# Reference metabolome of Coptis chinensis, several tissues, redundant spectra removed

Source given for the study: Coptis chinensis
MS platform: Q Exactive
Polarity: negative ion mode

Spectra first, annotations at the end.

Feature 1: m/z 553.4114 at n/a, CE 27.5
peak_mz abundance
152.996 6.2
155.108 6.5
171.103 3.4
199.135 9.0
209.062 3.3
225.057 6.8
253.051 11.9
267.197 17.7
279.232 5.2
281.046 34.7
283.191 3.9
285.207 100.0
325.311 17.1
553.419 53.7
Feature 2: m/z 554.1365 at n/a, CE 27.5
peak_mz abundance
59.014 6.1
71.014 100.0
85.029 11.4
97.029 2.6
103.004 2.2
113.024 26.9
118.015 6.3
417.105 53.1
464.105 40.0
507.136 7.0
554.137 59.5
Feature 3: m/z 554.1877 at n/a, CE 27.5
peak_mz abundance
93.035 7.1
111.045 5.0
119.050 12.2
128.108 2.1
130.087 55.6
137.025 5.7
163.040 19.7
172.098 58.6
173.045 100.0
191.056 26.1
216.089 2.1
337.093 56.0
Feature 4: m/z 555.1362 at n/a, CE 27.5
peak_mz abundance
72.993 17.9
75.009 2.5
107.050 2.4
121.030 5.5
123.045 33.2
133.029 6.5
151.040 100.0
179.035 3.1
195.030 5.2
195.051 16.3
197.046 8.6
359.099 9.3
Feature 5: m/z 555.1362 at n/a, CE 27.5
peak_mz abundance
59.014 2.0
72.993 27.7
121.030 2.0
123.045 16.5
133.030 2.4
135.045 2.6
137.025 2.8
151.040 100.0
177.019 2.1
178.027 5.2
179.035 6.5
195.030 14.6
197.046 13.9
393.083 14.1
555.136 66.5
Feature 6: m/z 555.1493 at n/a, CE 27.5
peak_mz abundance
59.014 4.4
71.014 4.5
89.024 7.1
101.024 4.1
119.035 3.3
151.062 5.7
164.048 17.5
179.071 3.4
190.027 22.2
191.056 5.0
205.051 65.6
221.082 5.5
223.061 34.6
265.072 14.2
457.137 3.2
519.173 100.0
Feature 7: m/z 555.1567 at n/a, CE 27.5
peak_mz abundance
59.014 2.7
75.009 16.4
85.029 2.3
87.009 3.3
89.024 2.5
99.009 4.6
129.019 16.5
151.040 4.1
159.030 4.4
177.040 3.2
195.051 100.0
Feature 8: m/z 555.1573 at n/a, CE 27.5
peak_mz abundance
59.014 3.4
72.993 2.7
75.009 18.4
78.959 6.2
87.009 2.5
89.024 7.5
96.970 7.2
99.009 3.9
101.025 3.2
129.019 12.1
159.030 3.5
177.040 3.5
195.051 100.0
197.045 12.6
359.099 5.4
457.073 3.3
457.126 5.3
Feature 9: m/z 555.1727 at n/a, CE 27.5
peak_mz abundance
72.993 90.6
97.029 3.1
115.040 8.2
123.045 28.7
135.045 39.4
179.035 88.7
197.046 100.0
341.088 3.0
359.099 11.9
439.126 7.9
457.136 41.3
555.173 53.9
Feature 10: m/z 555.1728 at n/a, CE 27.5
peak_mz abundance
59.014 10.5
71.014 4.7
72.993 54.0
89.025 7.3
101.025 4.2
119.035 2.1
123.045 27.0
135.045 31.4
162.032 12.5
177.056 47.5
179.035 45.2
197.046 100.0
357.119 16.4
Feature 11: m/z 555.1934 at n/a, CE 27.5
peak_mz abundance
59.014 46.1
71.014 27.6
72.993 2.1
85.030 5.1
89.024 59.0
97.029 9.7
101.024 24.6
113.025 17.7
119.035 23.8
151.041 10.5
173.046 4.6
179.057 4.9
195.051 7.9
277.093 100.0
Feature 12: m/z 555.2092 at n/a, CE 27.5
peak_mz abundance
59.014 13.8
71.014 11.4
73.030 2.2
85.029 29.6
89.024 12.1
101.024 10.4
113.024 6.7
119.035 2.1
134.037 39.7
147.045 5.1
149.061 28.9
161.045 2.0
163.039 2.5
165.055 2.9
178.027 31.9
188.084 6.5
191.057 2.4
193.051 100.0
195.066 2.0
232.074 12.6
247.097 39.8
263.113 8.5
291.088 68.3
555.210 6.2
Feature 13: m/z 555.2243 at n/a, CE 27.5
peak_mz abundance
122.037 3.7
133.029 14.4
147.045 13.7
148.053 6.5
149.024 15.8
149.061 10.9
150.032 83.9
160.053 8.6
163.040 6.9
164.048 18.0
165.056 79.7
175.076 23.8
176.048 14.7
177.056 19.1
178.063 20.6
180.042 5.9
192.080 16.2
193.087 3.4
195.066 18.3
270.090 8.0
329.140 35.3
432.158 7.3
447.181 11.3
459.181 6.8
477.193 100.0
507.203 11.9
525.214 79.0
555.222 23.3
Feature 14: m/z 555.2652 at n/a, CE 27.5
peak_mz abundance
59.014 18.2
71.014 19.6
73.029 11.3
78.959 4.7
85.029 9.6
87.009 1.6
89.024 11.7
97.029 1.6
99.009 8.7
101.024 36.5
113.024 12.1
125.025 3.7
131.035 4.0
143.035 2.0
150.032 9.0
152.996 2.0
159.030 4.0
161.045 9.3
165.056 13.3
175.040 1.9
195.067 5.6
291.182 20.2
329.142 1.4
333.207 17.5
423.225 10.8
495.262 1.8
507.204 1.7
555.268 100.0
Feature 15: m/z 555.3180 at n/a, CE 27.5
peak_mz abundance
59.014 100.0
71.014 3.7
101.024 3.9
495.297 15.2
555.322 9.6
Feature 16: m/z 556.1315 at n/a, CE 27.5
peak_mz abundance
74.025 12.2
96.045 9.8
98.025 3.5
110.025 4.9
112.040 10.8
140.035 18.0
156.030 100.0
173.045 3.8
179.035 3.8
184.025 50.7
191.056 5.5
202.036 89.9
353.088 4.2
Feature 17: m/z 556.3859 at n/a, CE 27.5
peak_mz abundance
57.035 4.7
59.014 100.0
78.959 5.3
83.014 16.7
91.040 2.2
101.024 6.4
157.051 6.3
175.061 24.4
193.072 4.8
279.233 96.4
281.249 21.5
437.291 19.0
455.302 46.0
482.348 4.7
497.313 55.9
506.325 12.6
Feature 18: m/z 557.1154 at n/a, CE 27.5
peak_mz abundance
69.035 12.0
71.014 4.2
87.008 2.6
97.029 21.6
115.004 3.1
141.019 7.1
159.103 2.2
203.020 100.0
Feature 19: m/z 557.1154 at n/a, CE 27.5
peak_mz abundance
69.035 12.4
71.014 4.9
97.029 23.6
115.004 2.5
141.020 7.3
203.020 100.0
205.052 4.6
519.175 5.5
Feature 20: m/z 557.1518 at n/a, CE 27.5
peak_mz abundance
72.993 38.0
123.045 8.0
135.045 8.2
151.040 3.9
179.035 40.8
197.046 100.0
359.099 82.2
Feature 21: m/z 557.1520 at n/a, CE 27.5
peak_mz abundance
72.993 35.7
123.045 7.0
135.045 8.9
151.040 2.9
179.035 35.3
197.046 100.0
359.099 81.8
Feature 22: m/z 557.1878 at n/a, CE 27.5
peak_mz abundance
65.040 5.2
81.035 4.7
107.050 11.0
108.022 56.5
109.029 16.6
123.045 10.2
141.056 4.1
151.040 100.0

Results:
1 (553.4114): No confident match or formula.
2 (554.1365): Level 4: C20H28NO17-.
Peak formulas, by exact mass: 59.014 = C2H3O2-; 71.014 = C3H3O2-; 85.029 = C4H5O2-; 113.024 = C5H5O3-; 118.015 = C3H4NO4-; 417.105 = C17H21O12-; 464.105 = C17H22NO14- loss of C3H6O3; 554.137 = C20H28NO17- precursor
3 (554.1877): Ion C25H32NO13-; neutral C25H33NO13, RDBE 10; structure open.
Peak formulas, by exact mass: 93.035 = C6H5O-; 111.045 = C6H7O2-; 119.050 = C8H7O-; 130.087 = C6H12NO2-; 137.025 = C7H5O3-; 163.040 = C9H7O3-; 172.098 = C8H14NO3-; 173.045 = C7H9O5-; 191.056 = C7H11O6-; 337.093 = C16H17O8-
4 (555.1362): C24H27O15-; most likely C24H28O15 as [M-H]-. No structure assigned.
Peak formulas, by exact mass: 72.993 = C2HO3-; 121.030 = C7H5O2-; 123.045 = C7H7O2-; 133.029 = C8H5O2-; 151.040 = C8H7O3-; 195.030 = C9H7O5-; 195.051 = C6H11O7-; 197.046 = C9H9O5-; 359.099 = C15H19O10-
5 (555.1362): C24H27O15-; most likely C24H28O15 as [M-H]-. No structure assigned.
Peak formulas, by exact mass: 72.993 = C2HO3-; 123.045 = C7H7O2-; 151.040 = C8H7O3-; 179.035 = C9H7O4-; 195.030 = C9H7O5-; 197.046 = C9H9O5-; 393.083 = C18H17O10-; 555.136 = C24H27O15- precursor
6 (555.1493): C22H32ClO14-; most likely C22H32O14 as [M+Cl]-. No structure assigned. Likely class: Fatty Acyls.
Peak formulas, by exact mass: 59.014 = C2H3O2-; 71.014 = C3H3O2-; 89.024 = C3H5O3-; 101.024 = C4H5O3-; 151.062 = C5H11O5-; 164.048 = C9H8O3-•; 190.027 = C10H6O4-•; 191.056 = C7H11O6-; 205.051 = C11H9O4-; 221.082 = C12H13O4-; 223.061 = C11H11O5-; 265.072 = C13H13O6-; 519.173 = C22H31O14- loss of HCl
7 (555.1567): The ion is C21H31O17-.
Peak formulas, by exact mass: 75.009 = C2H3O3-; 99.009 = C4H3O3-; 129.019 = C5H5O4-; 151.040 = C8H7O3-; 159.030 = C6H7O5-; 195.051 = C6H11O7-
8 (555.1573): The ion is C21H31O17-.
Peak formulas, by exact mass: 75.009 = C2H3O3-; 89.024 = C3H5O3-; 129.019 = C5H5O4-; 195.051 = C6H11O7-; 197.045 = C9H9O5-; 359.099 = C15H19O10-
9 (555.1727): C25H31O14-; most likely C25H32O14 as [M-H]-. No structure assigned.
Peak formulas, by exact mass: 72.993 = C2HO3-; 115.040 = C5H7O3-; 123.045 = C7H7O2-; 135.045 = C8H7O2-; 179.035 = C9H7O4-; 197.046 = C9H9O5-; 359.099 = C15H19O10-; 439.126 = C20H23O11-; 457.136 = C20H25O12- loss of C5H6O2; 555.173 = C25H31O14- precursor
10 (555.1728): C25H31O14-; most likely C25H32O14 as [M-H]-. No structure assigned.
Peak formulas, by exact mass: 59.014 = C2H3O2-; 71.014 = C3H3O2-; 72.993 = C2HO3-; 89.025 = C3H5O3-; 101.025 = C4H5O3-; 123.045 = C7H7O2-; 135.045 = C8H7O2-; 162.032 = C9H6O3-•; 177.056 = C10H9O3-; 179.035 = C9H7O4-; 197.046 = C9H9O5-; 357.119 = C16H21O9-
11 (555.1934): Ion formula probably C22H35O16-.
Peak formulas, by exact mass: 59.014 = C2H3O2-; 71.014 = C3H3O2-; 85.030 = C4H5O2-; 89.024 = C3H5O3-; 97.029 = C5H5O2-; 101.024 = C4H5O3-; 113.025 = C5H5O3-; 119.035 = C4H7O4-; 151.041 = C8H7O3-; 173.046 = C7H9O5-; 179.057 = C6H11O6-; 195.051 = C6H11O7-; 277.093 = C11H17O8-
12 (555.2092): The ion is C26H35O13-.
Peak formulas, by exact mass: 59.014 = C2H3O2-; 71.014 = C3H3O2-; 85.029 = C4H5O2-; 89.024 = C3H5O3-; 101.024 = C4H5O3-; 113.024 = C5H5O3-; 134.037 = C8H6O2-•; 147.045 = C9H7O2-; 149.061 = C9H9O2-; 178.027 = C9H6O4-•; 193.051 = C10H9O4-; 232.074 = C13H12O4-•; 247.097 = C14H15O4-; 263.113 = C11H19O7-; 291.088 = C15H15O6-; 555.210 = C26H35O13- precursor
13 (555.2243): C30H35O10-; most likely C30H36O10 as [M-H]-. No structure assigned.
Peak formulas, by exact mass: 133.029 = C8H5O2-; 147.045 = C9H7O2-; 149.024 = C8H5O3-; 149.061 = C9H9O2-; 150.032 = C8H6O3-•; 163.040 = C9H7O3-; 164.048 = C9H8O3-•; 165.056 = C9H9O3-; 175.076 = C11H11O2-; 176.048 = C10H8O3-•; 177.056 = C10H9O3-; 178.063 = C10H10O3-•; 192.080 = C11H12O3-•; 195.066 = C10H11O4-; 329.140 = C19H21O5-; 447.181 = C27H27O6-; 459.181 = C28H27O6- loss of C2H8O4; 477.193 = C28H29O7- loss of C2H6O3; 507.203 = C29H31O8- loss of CH4O2; 525.214 = C29H33O9- loss of CH2O; 555.222 = C30H35O10- precursor
Possible structures for C30H36O10 [M-H]- (probability): COc1cc(C(O)C(CO)Oc2ccc(CC3COC(c4ccc(O)c(OC)c4)C3CO)cc2OC)ccc1O, p=0.09; COc1cc(CC2COC(c3ccc(OC(CO)C(O)c4ccc(O)c(OC)c4)c(OC)c3)C2CO)ccc1O, p=0.07; not listed, p=0.84
14 (555.2652): C24H43O14-; most likely C24H44O14 as [M-H]-. No structure assigned. Likely class: Fatty Acyls.
Peak formulas, by exact mass: 59.014 = C2H3O2-; 71.014 = C3H3O2-; 73.029 = C3H5O2-; 85.029 = C4H5O2-; 87.009 = C3H3O3-; 89.024 = C3H5O3-; 97.029 = C5H5O2-; 99.009 = C4H3O3-; 101.024 = C4H5O3-; 113.024 = C5H5O3-; 125.025 = C6H5O3-; 131.035 = C5H7O4-; 143.035 = C6H7O4-; 150.032 = C8H6O3-•; 159.030 = C6H7O5-; 161.045 = C6H9O5-; 165.056 = C9H9O3-; 175.040 = C10H7O3-; 195.067 = C10H11O4-; 291.182 = C14H27O6-; 423.225 = C19H35O10-; 555.268 = C24H43O14- precursor
15 (555.3180): The ion is C29H47O10-.
Peak formulas, by exact mass: 59.014 = C2H3O2-; 495.297 = C27H43O8- loss of C2H4O2; 555.322 = C29H47O10- precursor
16 (556.1315): Best formula C23H27NO15 as [M-H]-; not identified further.
Peak formulas, by exact mass: 74.025 = C2H4NO2-; 96.045 = C5H6NO-; 110.025 = C5H4NO2-; 112.040 = C5H6NO2-; 140.035 = C6H6NO3-; 156.030 = C6H6NO4-; 184.025 = C7H6NO5-; 191.056 = C7H11O6-; 202.036 = C7H8NO6-; 353.088 = C16H17O9-
17 (556.3859): Formula only (level 4): ion C30H54NO8-; adduct uncertain.
Peak formulas, by exact mass: 57.035 = C3H5O-; 59.014 = C2H3O2-; 83.014 = C4H3O2-; 101.024 = C4H5O3-; 157.051 = C7H9O4-; 175.061 = C7H11O5-; 193.072 = C7H13O6-; 279.233 = C18H31O2-; 281.249 = C18H33O2-; 437.291 = C25H41O6-; 455.302 = C25H43O7-; 482.348 = C27H48NO6- loss of C3H6O2; 497.313 = C27H45O8- loss of C3H9N; 506.325 = C29H46O7-•
18 (557.1154): Ion C23H25O16-; neutral C23H26O16, RDBE 11; structure open.
Peak formulas, by exact mass: 69.035 = C4H5O-; 71.014 = C3H3O2-; 97.029 = C5H5O2-; 141.019 = C6H5O4-; 203.020 = C7H7O7-
19 (557.1154): Ion C23H25O16-; neutral C23H26O16, RDBE 11; structure open.
Peak formulas, by exact mass: 69.035 = C4H5O-; 71.014 = C3H3O2-; 97.029 = C5H5O2-; 141.020 = C6H5O4-; 203.020 = C7H7O7-
20 (557.1518): Ion formula probably C24H29O15-.
Peak formulas, by exact mass: 72.993 = C2HO3-; 123.045 = C7H7O2-; 135.045 = C8H7O2-; 179.035 = C9H7O4-; 197.046 = C9H9O5-; 359.099 = C15H19O10-
21 (557.1520): Ion formula probably C24H29O15-.
Peak formulas, by exact mass: 72.993 = C2HO3-; 123.045 = C7H7O2-; 135.045 = C8H7O2-; 179.035 = C9H7O4-; 197.046 = C9H9O5-; 359.099 = C15H19O10-
22 (557.1878): Ion formula probably C25H33O14-.
Peak formulas, by exact mass: 65.040 = C5H5-; 81.035 = C5H5O-; 107.050 = C7H7O-; 108.022 = C6H4O2-•; 109.029 = C6H5O2-; 123.045 = C7H7O2-; 141.056 = C7H9O3-; 151.040 = C8H7O3-
